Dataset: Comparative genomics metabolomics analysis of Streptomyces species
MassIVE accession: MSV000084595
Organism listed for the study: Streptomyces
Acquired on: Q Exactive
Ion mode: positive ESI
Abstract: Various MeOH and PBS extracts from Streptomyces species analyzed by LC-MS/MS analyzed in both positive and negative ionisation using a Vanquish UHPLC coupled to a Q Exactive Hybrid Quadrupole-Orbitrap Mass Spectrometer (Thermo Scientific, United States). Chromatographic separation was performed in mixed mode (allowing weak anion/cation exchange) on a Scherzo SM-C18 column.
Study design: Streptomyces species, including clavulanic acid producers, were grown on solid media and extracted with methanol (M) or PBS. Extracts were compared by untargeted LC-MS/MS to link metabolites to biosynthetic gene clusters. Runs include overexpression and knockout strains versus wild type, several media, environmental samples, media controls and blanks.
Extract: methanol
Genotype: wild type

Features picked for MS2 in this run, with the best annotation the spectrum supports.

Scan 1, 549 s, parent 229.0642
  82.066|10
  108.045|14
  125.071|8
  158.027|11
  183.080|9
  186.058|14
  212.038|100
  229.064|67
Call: Composition C9H13N2O3S+; not identified further.
Peaks: 82.066 = C5H8N+ | 108.045 = C6H6NO+ | 125.071 = C6H9N2O+ | 158.027 = C6H8NO2S+ (C3H5NO lost) | 186.058 = C8H12NO2S+ (HNCO lost) | 212.038 = C9H10NO3S+ (NH3 lost) | 229.064 = C9H13N2O3S+ precursor

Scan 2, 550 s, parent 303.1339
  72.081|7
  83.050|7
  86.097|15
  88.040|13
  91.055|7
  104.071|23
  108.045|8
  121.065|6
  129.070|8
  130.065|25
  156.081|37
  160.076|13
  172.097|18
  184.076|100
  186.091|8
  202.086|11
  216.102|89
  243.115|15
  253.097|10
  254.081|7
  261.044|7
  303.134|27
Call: Formula only (level 4): C16H18N2O4, [M+H]+.
Peaks: 72.081 = C4H10N+ | 83.050 = C5H7O+ | 86.097 = C5H12N+ | 88.040 = C3H6NO2+ | 91.055 = C7H7+ | 104.071 = C4H10NO2+ | 108.045 = C6H6NO+ | 121.065 = C8H9O+ | 129.070 = C10H9+ | 130.065 = C9H8N+ | 156.081 = C11H10N+ | 160.076 = C10H10NO+ | 172.097 = C8H14NO3+ | 184.076 = C12H10NO+ | 186.091 = C12H12NO+ | 202.086 = C12H12NO2+ | 216.102 = C13H14NO2+ (C3H5NO2 lost) | 253.097 = C15H13N2O2+ (CH6O2 lost) | 254.081 = C15H12NO3+ (CH7NO lost) | 303.134 = C16H19N2O4+ precursor

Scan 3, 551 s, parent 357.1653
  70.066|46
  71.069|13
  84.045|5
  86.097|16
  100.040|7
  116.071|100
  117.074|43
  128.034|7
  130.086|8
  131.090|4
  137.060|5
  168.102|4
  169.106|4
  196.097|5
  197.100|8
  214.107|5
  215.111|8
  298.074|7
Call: Likely formula C16H24N2O7 ([M+H]+, ion C16H25N2O7+). Class: Carboxylic acids and derivatives.
Peaks: 70.066 = C4H8N+ | 84.045 = C4H6NO+ | 86.097 = C5H12N+ | 100.040 = C4H6NO2+ | 116.071 = C5H10NO2+ | 128.034 = C5H6NO3+ | 130.086 = C6H12NO2+ | 137.060 = C8H9O2+ | 168.102 = C9H14NO2+ | 196.097 = C10H14NO3+ | 214.107 = C10H16NO4+

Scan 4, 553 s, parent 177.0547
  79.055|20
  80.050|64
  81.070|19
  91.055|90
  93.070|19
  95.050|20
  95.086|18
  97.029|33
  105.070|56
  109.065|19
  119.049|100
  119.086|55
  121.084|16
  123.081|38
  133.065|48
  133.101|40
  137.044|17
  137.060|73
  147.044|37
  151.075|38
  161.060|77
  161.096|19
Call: Composition C10H9O3+; not identified further.
Peaks: 79.055 = C6H7+ (C4H2O3 lost) | 91.055 = C7H7+ (C3H2O3 lost) | 93.070 = C7H9+ (C3O3 lost) | 95.050 = C6H7O+ (C4H2O2 lost) | 97.029 = C5H5O2+ (C5H4O lost) | 105.070 = C8H9+ (C2O3 lost) | 119.049 = C8H7O+ (C2H2O2 lost) | 133.065 = C9H9O+ (CO2 lost) | 147.044 = C9H7O2+ (CH2O lost)

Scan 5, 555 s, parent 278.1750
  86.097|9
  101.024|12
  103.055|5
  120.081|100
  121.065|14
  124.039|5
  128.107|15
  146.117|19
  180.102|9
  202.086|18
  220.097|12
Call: Likely formula C16H23NO3 ([M+H]+, ion C16H24NO3+).
Peaks: 86.097 = C5H12N+ | 101.024 = C4H5O3+ | 103.055 = C8H7+ | 120.081 = C8H10N+ | 121.065 = C8H9O+ | 124.039 = C6H6NO2+ | 128.107 = C7H14NO+ | 146.117 = C7H16NO2+ | 180.102 = C10H14NO2+ (C6H10O lost) | 220.097 = C12H14NO3+ (C4H10 lost)

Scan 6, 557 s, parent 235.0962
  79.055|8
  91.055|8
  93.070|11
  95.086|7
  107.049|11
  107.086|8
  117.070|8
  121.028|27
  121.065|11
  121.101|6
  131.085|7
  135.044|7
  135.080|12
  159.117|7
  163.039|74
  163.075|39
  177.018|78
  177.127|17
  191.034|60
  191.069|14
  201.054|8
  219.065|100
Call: Likely formula C13H14O4 ([M+H]+, ion C13H15O4+).
Peaks: 79.055 = C6H7+ | 91.055 = C7H7+ | 93.070 = C7H9+ | 95.086 = C7H11+ | 107.049 = C7H7O+ | 107.086 = C8H11+ | 117.070 = C9H9+ | 121.028 = C7H5O2+ | 121.065 = C8H9O+ | 121.101 = C9H13+ | 131.085 = C10H11+ | 135.044 = C8H7O2+ | 135.080 = C9H11O+ | 163.039 = C9H7O3+ (C4H8O lost) | 163.075 = C10H11O2+ (C3H4O2 lost) | 177.018 = C9H5O4+ (C4H10 lost) | 191.034 = C10H7O4+ (C3H8 lost) | 201.054 = C12H9O3+ (CH6O lost) | 219.065 = C12H11O4+ (CH4 lost)

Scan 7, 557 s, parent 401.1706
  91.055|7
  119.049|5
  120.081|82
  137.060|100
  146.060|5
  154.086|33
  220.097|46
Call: Likely formula C21H24N2O6 ([M+H]+, ion C21H25N2O6+).
Peaks: 91.055 = C7H7+ | 119.049 = C8H7O+ | 120.081 = C8H10N+ | 137.060 = C8H9O2+ | 146.060 = C9H8NO+ | 154.086 = C8H12NO2+ | 220.097 = C12H14NO3+

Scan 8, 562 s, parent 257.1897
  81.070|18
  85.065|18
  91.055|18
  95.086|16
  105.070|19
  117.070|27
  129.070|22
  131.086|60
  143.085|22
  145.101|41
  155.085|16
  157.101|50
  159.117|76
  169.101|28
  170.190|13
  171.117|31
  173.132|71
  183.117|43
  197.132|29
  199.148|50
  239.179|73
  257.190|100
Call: Composition C18H25O+; not identified further.
Peaks: 81.070 = C6H9+ | 85.065 = C5H9O+ | 91.055 = C7H7+ | 95.086 = C7H11+ | 105.070 = C8H9+ | 117.070 = C9H9+ | 129.070 = C10H9+ | 131.086 = C10H11+ | 143.085 = C11H11+ | 145.101 = C11H13+ | 155.085 = C12H11+ | 157.101 = C12H13+ | 159.117 = C12H15+ (C6H10O lost) | 169.101 = C13H13+ (C5H12O lost) | 171.117 = C13H15+ (C5H10O lost) | 173.132 = C13H17+ (C5H8O lost) | 183.117 = C14H15+ (C4H10O lost) | 197.132 = C15H17+ (C3H8O lost) | 199.148 = C15H19+ (C3H6O lost) | 239.179 = C18H23+ (H2O lost) | 257.190 = C18H25O+ precursor

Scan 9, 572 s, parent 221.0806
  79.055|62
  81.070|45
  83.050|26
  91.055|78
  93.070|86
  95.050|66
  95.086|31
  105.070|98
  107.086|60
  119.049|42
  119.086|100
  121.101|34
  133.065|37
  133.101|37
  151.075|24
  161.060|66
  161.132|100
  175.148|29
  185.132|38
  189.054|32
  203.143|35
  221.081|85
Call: Composition C12H13O4+; not identified further.
Peaks: 79.055 = C6H7+ | 81.070 = C6H9+ | 83.050 = C5H7O+ | 91.055 = C7H7+ | 93.070 = C7H9+ | 95.050 = C6H7O+ | 105.070 = C8H9+ | 107.086 = C8H11+ | 119.049 = C8H7O+ | 119.086 = C9H11+ | 121.101 = C9H13+ (C3O4 lost) | 133.065 = C9H9O+ (C3H4O3 lost) | 133.101 = C10H13+ (C2O4 lost) | 151.075 = C9H11O2+ (C3H2O2 lost) | 161.060 = C10H9O2+ (C2H4O2 lost) | 189.054 = C11H9O3+ (CH4O lost) | 221.081 = C12H13O4+ precursor

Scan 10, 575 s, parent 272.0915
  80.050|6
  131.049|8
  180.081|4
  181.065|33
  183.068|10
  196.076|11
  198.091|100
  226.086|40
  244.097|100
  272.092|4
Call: Likely formula C15H13NO4 ([M+H]+, ion C15H14NO4+).
Peaks: 80.050 = C5H6N+ | 131.049 = C9H7O+ | 180.081 = C13H10N+ (C2H4O4 lost) | 181.065 = C13H9O+ (C2H5NO3 lost) | 196.076 = C13H10NO+ (C2H4O3 lost) | 198.091 = C13H12NO+ (C2H2O3 lost) | 226.086 = C14H12NO2+ (CH2O2 lost) | 244.097 = C14H14NO3+ (CO lost) | 272.092 = C15H14NO4+ precursor

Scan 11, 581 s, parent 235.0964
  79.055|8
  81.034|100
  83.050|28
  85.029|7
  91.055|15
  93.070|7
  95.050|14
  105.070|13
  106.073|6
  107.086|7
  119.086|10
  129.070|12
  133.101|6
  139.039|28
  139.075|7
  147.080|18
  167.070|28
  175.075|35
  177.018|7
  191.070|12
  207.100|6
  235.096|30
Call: Composition C13H15O4+; not identified further.
Peaks: 79.055 = C6H7+ | 81.034 = C5H5O+ | 83.050 = C5H7O+ | 85.029 = C4H5O2+ | 91.055 = C7H7+ | 93.070 = C7H9+ | 95.050 = C6H7O+ | 105.070 = C8H9+ | 107.086 = C8H11+ | 119.086 = C9H11+ | 129.070 = C10H9+ | 133.101 = C10H13+ | 139.039 = C7H7O3+ (C6H8O lost) | 139.075 = C8H11O2+ (C5H4O2 lost) | 147.080 = C10H11O+ (C3H4O3 lost) | 167.070 = C9H11O3+ (C4H4O lost) | 175.075 = C11H11O2+ (C2H4O2 lost) | 177.018 = C9H5O4+ (C4H10 lost) | 191.070 = C11H11O3+ (C2H4O lost) | 235.096 = C13H15O4+ precursor

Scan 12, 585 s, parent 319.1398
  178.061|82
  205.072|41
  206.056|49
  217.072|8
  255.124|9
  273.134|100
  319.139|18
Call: Likely formula C15H18N4O4 ([M+H]+, ion C15H19N4O4+).
Peaks: 178.061 = C8H8N3O2+ | 205.072 = C9H9N4O2+ | 206.056 = C9H8N3O3+ | 217.072 = C10H9N4O2+ | 255.124 = C14H15N4O+ (CH2O2 + H2O lost) | 273.134 = C14H17N4O2+ (CH2O2 lost) | 319.139 = C15H19N4O4+ precursor

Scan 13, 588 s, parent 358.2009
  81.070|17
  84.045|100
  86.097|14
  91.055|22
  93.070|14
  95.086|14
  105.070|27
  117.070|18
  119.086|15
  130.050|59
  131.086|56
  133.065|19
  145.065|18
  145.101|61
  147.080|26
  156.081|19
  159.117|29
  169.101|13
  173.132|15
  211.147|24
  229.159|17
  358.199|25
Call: Best ion formula, uncertain: C21H28NO4+.
Peaks: 81.070 = C6H9+ | 84.045 = C4H6NO+ | 86.097 = C5H12N+ | 91.055 = C7H7+ | 93.070 = C7H9+ | 95.086 = C7H11+ | 105.070 = C8H9+ | 117.070 = C9H9+ | 119.086 = C9H11+ | 130.050 = C5H8NO3+ | 131.086 = C10H11+ | 133.065 = C9H9O+ | 145.065 = C10H9O+ | 145.101 = C11H13+ | 147.080 = C10H11O+ | 156.081 = C11H10N+ | 159.117 = C12H15+ | 169.101 = C13H13+ | 173.132 = C13H17+ | 229.159 = C16H21O+ | 358.199 = C21H28NO4+ precursor

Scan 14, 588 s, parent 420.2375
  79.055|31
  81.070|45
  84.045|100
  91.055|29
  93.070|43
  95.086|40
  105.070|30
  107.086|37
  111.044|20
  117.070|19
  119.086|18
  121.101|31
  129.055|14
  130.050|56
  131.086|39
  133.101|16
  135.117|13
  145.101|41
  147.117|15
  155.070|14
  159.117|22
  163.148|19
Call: Likely formula C23H33NO6 ([M+H]+, ion C23H34NO6+).
Candidates for C23H33NO6 [M+H]+, with the chance of each: Strophanthidin oxime, CC12CCC3C(CCC4(O)CC(O)CCC34C=NO)C1(O)CCC2C1=COC(=O)C1 (0.10) | CC12CCC3C(CCC4(O)CC(O)CCC34C=NO)C1(O)CCC2C1=CC(=O)OC1 (0.08) | other (0.82)
Peaks: 79.055 = C6H7+ | 81.070 = C6H9+ | 84.045 = C4H6NO+ | 91.055 = C7H7+ | 93.070 = C7H9+ | 95.086 = C7H11+ | 105.070 = C8H9+ | 107.086 = C8H11+ | 111.044 = C6H7O2+ | 117.070 = C9H9+ | 119.086 = C9H11+ | 121.101 = C9H13+ | 129.055 = C6H9O3+ | 130.050 = C5H8NO3+ | 131.086 = C10H11+ | 133.101 = C10H13+ | 135.117 = C10H15+ | 145.101 = C11H13+ | 147.117 = C11H15+ | 155.070 = C8H11O3+ | 159.117 = C12H15+ | 163.148 = C12H19+

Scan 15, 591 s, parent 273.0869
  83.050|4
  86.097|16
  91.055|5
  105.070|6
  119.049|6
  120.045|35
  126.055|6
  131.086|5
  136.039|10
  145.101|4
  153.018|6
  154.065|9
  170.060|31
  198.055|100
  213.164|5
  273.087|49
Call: Likely formula C14H12N2O4 ([M+H]+, ion C14H13N2O4+).
Peaks: 83.050 = C5H7O+ | 91.055 = C7H7+ | 105.070 = C8H9+ | 119.049 = C8H7O+ | 120.045 = C7H6NO+ | 126.055 = C6H8NO2+ | 131.086 = C10H11+ | 136.039 = C7H6NO2+ | 145.101 = C11H13+ | 153.018 = C7H5O4+ | 154.065 = C11H8N+ | 170.060 = C11H8NO+ | 198.055 = C12H8NO2+ (C2H5NO2 lost) | 273.087 = C14H13N2O4+ precursor

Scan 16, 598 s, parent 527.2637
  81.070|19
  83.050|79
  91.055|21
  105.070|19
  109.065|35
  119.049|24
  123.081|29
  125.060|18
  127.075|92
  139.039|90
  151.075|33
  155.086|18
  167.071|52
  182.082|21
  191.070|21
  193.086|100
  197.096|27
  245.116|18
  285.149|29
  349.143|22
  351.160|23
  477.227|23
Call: Level 4: C30H39O8+.
Peaks: 81.070 = C6H9+ | 83.050 = C5H7O+ | 91.055 = C7H7+ | 105.070 = C8H9+ | 109.065 = C7H9O+ | 119.049 = C8H7O+ | 123.081 = C8H11O+ | 125.060 = C7H9O2+ | 127.075 = C7H11O2+ | 139.039 = C7H7O3+ | 151.075 = C9H11O2+ | 155.086 = C12H11+ | 167.071 = C9H11O3+ | 191.070 = C11H11O3+ | 193.086 = C11H13O3+ | 197.096 = C14H13O+ | 285.149 = C18H21O3+ | 349.143 = C22H21O4+ | 351.160 = C22H23O4+ | 477.227 = C29H33O6+ (CH6O2 lost)

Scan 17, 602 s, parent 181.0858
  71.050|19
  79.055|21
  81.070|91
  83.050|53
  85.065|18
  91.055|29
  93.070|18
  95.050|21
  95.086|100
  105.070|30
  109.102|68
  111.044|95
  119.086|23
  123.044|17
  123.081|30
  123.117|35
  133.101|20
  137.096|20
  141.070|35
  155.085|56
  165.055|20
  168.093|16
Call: Composition C10H13O3+; not identified further.
Peaks: 71.050 = C4H7O+ | 79.055 = C6H7+ | 81.070 = C6H9+ | 83.050 = C5H7O+ (C5H6O2 lost) | 85.065 = C5H9O+ (C5H4O2 lost) | 91.055 = C7H7+ (C3H6O3 lost) | 93.070 = C7H9+ (C3H4O3 lost) | 95.050 = C6H7O+ (C4H6O2 lost) | 95.086 = C7H11+ (C3H2O3 lost) | 105.070 = C8H9+ (C2H4O3 lost) | 109.102 = C8H13+ (C2O3 lost) | 111.044 = C6H7O2+ (C4H6O lost) | 119.086 = C9H11+ (CH2O3 lost) | 123.044 = C7H7O2+ (C3H6O lost) | 123.081 = C8H11O+ (C2H2O2 lost) | 137.096 = C9H13O+ (CO2 lost) | 165.055 = C9H9O3+ (CH4 lost)

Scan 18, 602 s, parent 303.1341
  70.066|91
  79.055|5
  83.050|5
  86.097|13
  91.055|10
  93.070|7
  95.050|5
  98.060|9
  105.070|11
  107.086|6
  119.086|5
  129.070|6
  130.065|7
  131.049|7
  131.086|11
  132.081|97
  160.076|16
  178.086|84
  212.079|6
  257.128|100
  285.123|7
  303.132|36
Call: Likely formula C16H18N2O4 ([M+H]+, ion C16H19N2O4+).
Candidates for C16H18N2O4 [M+H]+, with the chance of each: O=C(O)CN1C(=O)C2CCCN2C(=O)C1Cc1ccccc1 (in silico) (0.16) | other (0.84)
Peaks: 70.066 = C4H8N+ | 79.055 = C6H7+ | 83.050 = C5H7O+ | 86.097 = C5H12N+ | 91.055 = C7H7+ | 93.070 = C7H9+ | 95.050 = C6H7O+ | 98.060 = C5H8NO+ | 105.070 = C8H9+ | 107.086 = C8H11+ | 119.086 = C9H11+ | 129.070 = C10H9+ | 130.065 = C9H8N+ | 131.049 = C9H7O+ | 131.086 = C10H11+ | 132.081 = C9H10N+ | 160.076 = C10H10NO+ | 178.086 = C10H12NO2+ | 257.128 = C15H17N2O2+ (CH2O2 lost) | 303.132 = C16H19N2O4+ precursor

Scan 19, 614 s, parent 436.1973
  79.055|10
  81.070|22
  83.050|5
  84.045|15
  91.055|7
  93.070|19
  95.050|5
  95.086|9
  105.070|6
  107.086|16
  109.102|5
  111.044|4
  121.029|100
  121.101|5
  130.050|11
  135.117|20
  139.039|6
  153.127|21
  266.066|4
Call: Composition C22H30NO8+; not identified further.
Peaks: 79.055 = C6H7+ | 81.070 = C6H9+ | 83.050 = C5H7O+ | 84.045 = C4H6NO+ | 91.055 = C7H7+ | 93.070 = C7H9+ | 95.050 = C6H7O+ | 95.086 = C7H11+ | 105.070 = C8H9+ | 107.086 = C8H11+ | 109.102 = C8H13+ | 111.044 = C6H7O2+ | 121.029 = C7H5O2+ | 121.101 = C9H13+ | 130.050 = C5H8NO3+ | 135.117 = C10H15+ | 139.039 = C7H7O3+ | 153.127 = C10H17O+ | 266.066 = C12H12NO6+

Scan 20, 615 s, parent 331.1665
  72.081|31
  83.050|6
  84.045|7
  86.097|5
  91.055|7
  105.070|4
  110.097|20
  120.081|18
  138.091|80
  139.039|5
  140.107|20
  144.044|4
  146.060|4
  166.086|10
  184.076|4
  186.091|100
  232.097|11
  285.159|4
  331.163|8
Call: Composition C18H23N2O4+; not identified further.
Peaks: 72.081 = C4H10N+ | 83.050 = C5H7O+ | 84.045 = C4H6NO+ | 86.097 = C5H12N+ | 91.055 = C7H7+ | 105.070 = C8H9+ | 110.097 = C7H12N+ | 120.081 = C8H10N+ | 138.091 = C8H12NO+ | 139.039 = C7H7O3+ | 140.107 = C8H14NO+ | 144.044 = C9H6NO+ | 146.060 = C9H8NO+ | 166.086 = C9H12NO2+ | 184.076 = C12H10NO+ | 186.091 = C12H12NO+ | 232.097 = C13H14NO3+ (C5H9NO lost) | 331.163 = C18H23N2O4+ precursor

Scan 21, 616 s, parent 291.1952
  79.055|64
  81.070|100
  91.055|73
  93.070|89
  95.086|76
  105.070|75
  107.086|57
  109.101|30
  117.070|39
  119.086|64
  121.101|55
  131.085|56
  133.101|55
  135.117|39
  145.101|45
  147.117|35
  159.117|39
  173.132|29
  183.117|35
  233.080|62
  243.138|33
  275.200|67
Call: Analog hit: FA 18:4;O | [M+H-H2O]+ | delta +15.9949 | +O. Ion formula C18H27O3+. The link is tentative.
Peaks: 79.055 = C6H7+ | 81.070 = C6H9+ | 91.055 = C7H7+ | 93.070 = C7H9+ | 95.086 = C7H11+ | 105.070 = C8H9+ | 107.086 = C8H11+ | 109.101 = C8H13+ | 117.070 = C9H9+ | 119.086 = C9H11+ | 121.101 = C9H13+ | 131.085 = C10H11+ | 133.101 = C10H13+ | 135.117 = C10H15+ | 145.101 = C11H13+ | 147.117 = C11H15+ | 159.117 = C12H15+ | 173.132 = C13H17+

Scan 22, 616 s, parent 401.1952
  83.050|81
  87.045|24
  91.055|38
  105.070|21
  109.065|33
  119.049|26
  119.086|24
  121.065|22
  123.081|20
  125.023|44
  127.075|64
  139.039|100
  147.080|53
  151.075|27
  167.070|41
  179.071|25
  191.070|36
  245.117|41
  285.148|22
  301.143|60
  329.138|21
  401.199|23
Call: Likely formula C23H28O6 ([M+H]+, ion C23H29O6+).
Peaks: 83.050 = C5H7O+ | 87.045 = C4H7O2+ | 91.055 = C7H7+ | 105.070 = C8H9+ | 109.065 = C7H9O+ | 119.049 = C8H7O+ | 119.086 = C9H11+ | 121.065 = C8H9O+ | 123.081 = C8H11O+ | 125.023 = C6H5O3+ | 127.075 = C7H11O2+ | 139.039 = C7H7O3+ | 147.080 = C10H11O+ | 151.075 = C9H11O2+ | 167.070 = C9H11O3+ | 179.071 = C10H11O3+ | 191.070 = C11H11O3+ | 245.117 = C15H17O3+ | 285.148 = C18H21O3+ | 301.143 = C18H21O4+ | 329.138 = C19H21O5+ (C4H8O lost) | 401.199 = C23H29O6+ precursor

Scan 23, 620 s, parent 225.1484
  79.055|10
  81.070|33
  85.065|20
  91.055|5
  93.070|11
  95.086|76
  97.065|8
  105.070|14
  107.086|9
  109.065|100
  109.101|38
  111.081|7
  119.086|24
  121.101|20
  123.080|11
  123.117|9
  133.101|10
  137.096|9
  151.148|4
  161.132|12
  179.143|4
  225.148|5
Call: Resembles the [M+H-H2O]+ spectrum of Dodecanedioic acid (O=C(O)CCCCCCCCCCC(=O)O, m/z 213.1485); the precursor differs by +C. That gives C13H21O3+. The link is tentative.
Peaks: 79.055 = C6H7+ | 81.070 = C6H9+ | 85.065 = C5H9O+ | 91.055 = C7H7+ | 93.070 = C7H9+ | 95.086 = C7H11+ | 97.065 = C6H9O+ | 105.070 = C8H9+ | 107.086 = C8H11+ | 109.065 = C7H9O+ | 109.101 = C8H13+ | 111.081 = C7H11O+ | 119.086 = C9H11+ | 121.101 = C9H13+ | 123.080 = C8H11O+ | 123.117 = C9H15+ | 133.101 = C10H13+ (C3H8O3 lost) | 137.096 = C9H13O+ (C4H8O2 lost) | 161.132 = C12H17+ (CH2O2 + H2O lost) | 179.143 = C12H19O+ (CH2O2 lost) | 225.148 = C13H21O3+ precursor

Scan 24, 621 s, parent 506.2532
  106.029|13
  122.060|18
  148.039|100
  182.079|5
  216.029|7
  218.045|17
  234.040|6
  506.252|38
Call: Composition C30H36NO6+; not identified further.
Peaks: 106.029 = C6H4NO+ | 122.060 = C7H8NO+ | 148.039 = C8H6NO2+ | 216.029 = C11H6NO4+ | 218.045 = C11H8NO4+ | 234.040 = C11H8NO5+ | 506.252 = C30H36NO6+ precursor

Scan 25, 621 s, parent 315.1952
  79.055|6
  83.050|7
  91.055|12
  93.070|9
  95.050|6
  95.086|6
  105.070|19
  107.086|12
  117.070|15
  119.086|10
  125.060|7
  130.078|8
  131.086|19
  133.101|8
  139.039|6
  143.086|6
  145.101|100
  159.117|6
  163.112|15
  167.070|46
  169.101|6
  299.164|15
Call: Composition C20H27O3+; not identified further.
Peaks: 79.055 = C6H7+ | 83.050 = C5H7O+ | 91.055 = C7H7+ | 93.070 = C7H9+ | 95.050 = C6H7O+ | 95.086 = C7H11+ | 105.070 = C8H9+ | 107.086 = C8H11+ | 117.070 = C9H9+ | 119.086 = C9H11+ | 125.060 = C7H9O2+ | 131.086 = C10H11+ | 133.101 = C10H13+ | 139.039 = C7H7O3+ | 143.086 = C11H11+ | 145.101 = C11H13+ | 159.117 = C12H15+ | 163.112 = C11H15O+ | 167.070 = C9H11O3+ | 169.101 = C13H13+ | 299.164 = C19H23O3+ (CH4 lost)
